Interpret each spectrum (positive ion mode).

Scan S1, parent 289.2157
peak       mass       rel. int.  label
1          289.2153   999        C19H29O2+ precursor
2          279.0225   84
3          271.2047   130        C19H27O+ (loss of H2O)
4          271.1685   179
5          271.1332   68
6          253.1950   45         C19H25+ (loss of 2 H2O)
7          247.1701   49
8          243.2101   658        C18H27+ (loss of CH2O2)
9          243.1764   106
10         233.1534   54         C15H21O2+ (loss of C4H8)
11         229.1583   38         C16H21O+ (loss of C3H8O)
12         229.1221   49
13         219.1377   44         C14H19O2+ (loss of C5H10)
14         205.1217   67         C13H17O2+ (loss of C6H12)
15         193.1222   49         C12H17O2+ (loss of C7H12)
16         187.1480   67         C14H19+
17         173.1323   39         C13H17+
18         161.1324   47         C12H17+
19         159.1163   77         C12H15+
20         153.0909   43         C9H13O2+
21         147.1169   45         C11H15+
22         145.1012   48         C11H13+
23         135.1160   89         C10H15+
24         133.1011   48         C10H13+
25         125.0958   40         C8H13O+
26         121.1009   42         C9H13+
27         109.1011   52         C8H13+
28         107.0851   50         C8H11+
The ion is C19H29O2+. (p = 1.00). Eluted at 8.2 min.

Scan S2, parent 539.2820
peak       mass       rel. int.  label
1          539.2816   999        C26H44NaO10+ precursor
2          521.2707   748        C26H42NaO9+ (loss of H2O)
3          503.2544   24
4          449.2502   253
5          435.1950   19
6          431.2397   117
7          413.2243   14
8          405.2571   17
9          395.1667   92         C18H28NaO8+
10         387.2484   22
11         321.2029   499        C17H30NaO4+
12         311.1108   11
13         305.1347   18
14         303.1925   89         C17H28NaO3+
15         265.1395   7
16         261.1435   11
17         241.0682   45         C9H14NaO6+
18         197.8524   8
19         146.9977   8
Ion C26H44NaO10+, likely [M+Na]+ of C26H44O10; structure open. (p = 0.99). Eluted at 8.0 min.

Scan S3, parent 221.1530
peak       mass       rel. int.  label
1          221.1526   999        C14H21O2+ precursor
2          215.0485   53
3          211.0537   27
4          203.1425   137        C14H19O+ (loss of H2O)
5          203.1062   38
6          203.0697   20
7          201.0328   34
8          197.0370   20
9          193.1586   26         C13H21O+ (loss of CO)
10         193.1209   19         C12H17O2+ (loss of C2H4)
11         185.1313   21         C14H17+ (loss of 2 H2O)
12         179.1421   22         C12H19O+ (loss of C2H2O)
13         179.1064   24         C11H15O2+ (loss of C3H6)
14         175.1477   60         C13H19+ (loss of CH2O2)
15         175.1110   42         C12H15O+ (loss of C2H6O)
16         165.0906   34         C10H13O2+ (loss of C4H8)
17         163.1111   38         C11H15O+ (loss of C3H6O)
18         163.0382   27
19         161.1319   61         C12H17+ (loss of C2H4O2)
20         161.0956   46         C11H13O+ (loss of C3H8O)
21         161.0593   37
22         147.1155   21         C11H15+ (loss of C3H6O2)
23         147.0797   18         C10H11O+ (loss of C4H10O)
24         137.0953   21         C9H13O+ (loss of C5H8O)
25         137.0583   17         C8H9O2+ (loss of C6H12)
26         133.1011   28         C10H13+ (loss of C4H8O2)
27         123.0804   37         C8H11O+ (loss of C6H10O)
28         119.0849   32         C9H11+
The ion is C14H21O2+. (p = 1.00). Eluted at 6.9 min.

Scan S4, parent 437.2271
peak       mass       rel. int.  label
1          437.2239   999        C18H39NaO8P+ precursor
2          361.2382   8
3          337.1380   473        C12H27NaO7P+
4          336.0560   7
5          321.1418   60         C12H27NaO6P+
6          314.7475   7
7          293.1353   7
8          265.1405   12
9          241.1791   8
10         237.0490   103        C6H15NaO6P+
11         221.0550   73         C6H15NaO5P+
12         219.0391   73         C6H13NaO5P+
13         203.0456   18
14         195.1001   11
15         176.8709   7
16         160.1060   8
17         157.0829   67         C6H14NaO3+
18         146.9816   71         C2H5NaO4P+
19         98.9762    7
20         92.9602    7
21         74.0134    8
22         73.8748    7
Ion C18H39NaO8P+, likely [M+Na]+ of C18H39O8P; structure open. Likely class: Organic phosphoric acids and derivatives. (p = 0.96). Eluted at 8.1 min.
Structure candidates for C18H39O8P [M+Na]+, most likely first: bis(2-butoxyethyl) 2-(4-hydroxybutoxy)ethyl phosphate, CCCCOCCOP(=O)(OCCOCCCC)OCCOCCCCO: 36% | bis(2-butoxyethyl) 2-(3-hydroxybutoxy)ethyl phosphate, CCCCOCCOP(=O)(OCCOCCCC)OCCOCCC(C)O: 25% | bis(2-butoxyethyl) 2-(2-hydroxybutoxy)ethyl phosphate, CCCCOCCOP(=O)(OCCOCCCC)OCCOCC(O)CC (in silico): 4% | none of these: 35%

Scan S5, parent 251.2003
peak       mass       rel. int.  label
1          251.1999   999        C16H27O2+ precursor
2          233.1895   414        C16H25O+ (loss of H2O)
3          233.1578   35
4          215.1789   90         C16H23+ (loss of 2 H2O)
5          193.1582   52         C13H21O+ (loss of C3H6O)
6          191.1789   59         C14H23+ (loss of C2H4O2)
7          191.1426   103        C13H19O+ (loss of C3H8O)
8          189.1632   37         C14H21+ (loss of C2H6O2)
9          177.1269   21         C12H17O+ (loss of C4H10O)
10         175.1478   81         C13H19+ (loss of C3H8O2)
11         173.1322   36         C13H17+ (loss of C3H10O2)
12         163.1116   13
13         161.1319   16
14         159.1164   18
15         155.1063   197        C9H15O2+ (loss of C7H12)
16         151.1118   11
17         149.1322   20         C11H17+
18         147.1167   13
19         137.0957   138        C9H13O+
20         135.1165   19         C10H15+
21         133.1008   15
22         123.0801   12
23         121.1009   25         C9H13+
24         119.0851   23         C9H11+
25         113.0957   44         C7H13O+
26         109.1007   27         C8H13+
27         95.0852    35         C7H11+
28         85.0645    11
Ion C16H27O2+, likely [M+H]+ of C16H26O2; structure open. (p = 0.77). Eluted at 7.8 min.

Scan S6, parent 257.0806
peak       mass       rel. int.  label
1          257.0795   999        C15H13O4+ precursor
2          239.1792   6
3          239.1432   10
4          239.1047   9
5          239.0700   6          C15H11O3+ (loss of H2O)
6          229.1224   6
7          229.0848   8          C14H13O3+ (loss of CO)
8          215.1421   6
9          215.0832   21
10         211.1484   9
11         211.1112   7
12         197.0959   6
13         191.0701   7          C11H11O3+ (loss of C4H2O)
14         179.0331   6          C9H7O4+ (loss of C6H6)
15         173.0587   9          C11H9O2+ (loss of C4H4O2)
16         171.0287   14
17         153.0179   113        C7H5O4+
18         151.0383   7          C8H7O3+
19         131.0488   102        C9H7O+
Ion C15H13O4+, likely [M+H]+ of C15H12O4; structure open. (p = 0.92). Eluted at 7.7 min.

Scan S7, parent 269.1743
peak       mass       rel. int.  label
1          251.1630   291        C15H23O3+ (loss of H2O)
2          233.1532   267        C15H21O2+ (loss of 2 H2O)
3          223.1680   106        C14H23O2+ (loss of CH2O2)
4          209.1533   551        C13H21O2+ (loss of C2H4O2)
5          207.1375   103        C13H19O2+ (loss of C2H6O2)
6          205.1584   257        C14H21O+ (loss of CH2O2 + H2O)
7          187.1484   109        C14H19+ (loss of CH6O4)
8          181.1584   124        C12H21O+ (loss of C3H4O3)
9          181.0856   293        C10H13O3+ (loss of C5H12O)
10         167.1064   113        C10H15O2+
11         165.1635   999        C12H21+
12         163.1479   429        C12H19+
13         153.0908   260        C9H13O2+
14         151.1479   266        C11H19+
15         149.1322   89         C11H17+
16         141.0907   94         C8H13O2+
17         139.0751   232        C8H11O2+
18         137.1322   97         C10H17+
19         137.0959   183        C9H13O+
20         135.1166   98         C10H15+
21         135.0803   109        C9H11O+
22         123.1165   345        C9H15+
23         121.1009   120        C9H13+
24         109.1009   377        C8H13+
25         107.0853   114        C8H11+
26         95.0852    364        C7H11+
27         85.1009    123        C6H13+
28         71.0852    150        C5H11+
The ion is C15H25O4+. (p = 0.99). Eluted at 8.2 min.

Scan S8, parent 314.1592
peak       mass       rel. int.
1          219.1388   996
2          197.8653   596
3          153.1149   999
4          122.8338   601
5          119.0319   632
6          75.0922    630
No annotation. Eluted at 6.8 min.

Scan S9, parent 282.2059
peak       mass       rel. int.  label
1          282.2043   999        C16H28NO3+ precursor
2          266.0364   37
3          264.1944   76         C16H26NO2+ (loss of H2O)
4          262.0410   32
5          246.1858   53
6          238.2533   54
7          205.1583   652        C14H21O+ (loss of C2H7NO2)
8          187.1474   323        C14H19+ (loss of C2H9NO3)
9          185.0281   22
10         177.1630   232        C13H21+
11         159.1169   63
12         151.1112   22
13         144.1872   20
14         133.0026   18
15         130.1692   20
16         130.1349   23
17         129.0163   19
18         106.9537   20
19         98.9844    39
20         83.1030    19
21         73.9537    21
22         69.8850    18
23         57.9087    18
24         55.0468    19
The ion is C16H28NO3+. (p = 0.98). Eluted at 7.7 min.

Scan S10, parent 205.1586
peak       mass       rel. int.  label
1          205.1581   999        C14H21O+ precursor
2          187.1479   98         C14H19+ (loss of H2O)
3          187.1118   65
4          187.0751   37
5          177.1626   22         C13H21+ (loss of CO)
6          177.1267   31         C12H17O+ (loss of C2H4)
7          177.0906   33
8          163.1471   18         C12H19+ (loss of C2H2O)
9          163.1115   56         C11H15O+ (loss of C3H6)
10         163.0746   28
11         161.1319   35         C12H17+ (loss of C2H4O)
12         161.0951   19         C11H13O+ (loss of C3H8)
13         159.1165   54         C12H15+ (loss of C2H6O)
14         159.0791   17
15         149.1320   18         C11H17+ (loss of C3H4O)
16         149.0956   44         C10H13O+ (loss of C4H8)
17         149.0591   16
18         147.1163   79         C11H15+ (loss of C3H6O)
19         145.1008   66         C11H13+ (loss of C3H8O)
20         135.1158   23         C10H15+ (loss of C4H6O)
21         135.0799   26         C9H11O+ (loss of C5H10)
22         133.1006   17         C10H13+ (loss of C4H8O)
23         131.0847   21         C10H11+ (loss of C4H10O)
24         121.1010   34         C9H13+ (loss of C5H8O)
25         119.0847   21         C9H11+ (loss of C5H10O)
26         107.0854   28         C8H11+ (loss of C6H10O)
27         105.0693   18         C8H9+
28         95.0852    24         C7H11+
The ion is C14H21O+. (p = 1.00). Eluted at 7.1 min.

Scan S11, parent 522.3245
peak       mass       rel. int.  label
1          522.3168   71
2          504.3132   999        C29H46NO4S+ (loss of H2O)
3          410.2359   83
4          397.3069   72
5          379.2984   872        C27H39O+
6          361.2858   88
7          351.3024   83
8          285.2210   75         C20H29O+
9          281.2249   105
10         269.1888   109        C19H25O+
11         267.2102   66         C20H27+
12         255.2103   110        C19H27+
13         253.1948   262        C19H25+
14         251.1787   73         C19H23+
15         250.1103   364        C10H20NO4S+
16         241.1941   129        C18H25+
17         227.1785   113        C17H23+
18         222.0788   65
19         213.1637   78         C16H21+
20         199.1485   92         C15H19+
21         187.1476   69         C14H19+
22         185.1315   60         C14H17+
23         171.1166   81         C13H15+
24         159.1164   263        C12H15+
25         147.1164   71         C11H15+
26         145.1007   213        C11H13+
27         135.1161   60
28         126.0216   480        C2H8NO3S+
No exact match. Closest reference: Taurocholic acid, CC(CCC(=O)NCCS(=O)(=O)O)C1CCC2C3C(O)CC4CC(O)CCC4(C)C3CC(O)C12C ([M+H-2H2O]+ 480.2778), shifted by +42.0470 (+C3H6). That gives C29H48NO5S+. The formula is firmer than the structure. Eluted at 7.3 min.

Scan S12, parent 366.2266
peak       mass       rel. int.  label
1          334.1778   13
2          193.0492   38
3          149.0228   288        C8H5O3+
4          112.1116   14
5          88.0752    999        C4H10NO+
6          71.0851    29
7          70.0653    34
8          57.0704    10
The ion is C20H32NO5+. Likely class: Benzene and substituted derivatives. (p = 0.99). Eluted at 7.2 min.

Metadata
Source given for the study: environmental samples
Instrument: LTQ Orbitrap Elite
Preparation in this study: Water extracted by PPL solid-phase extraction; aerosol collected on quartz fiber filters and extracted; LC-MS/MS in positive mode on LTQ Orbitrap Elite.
Material: aerosol
Method: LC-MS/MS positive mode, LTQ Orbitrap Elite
Latitude and longitude as deposited: 32.87 N, 117.25 W
Setting: coastal air
Title: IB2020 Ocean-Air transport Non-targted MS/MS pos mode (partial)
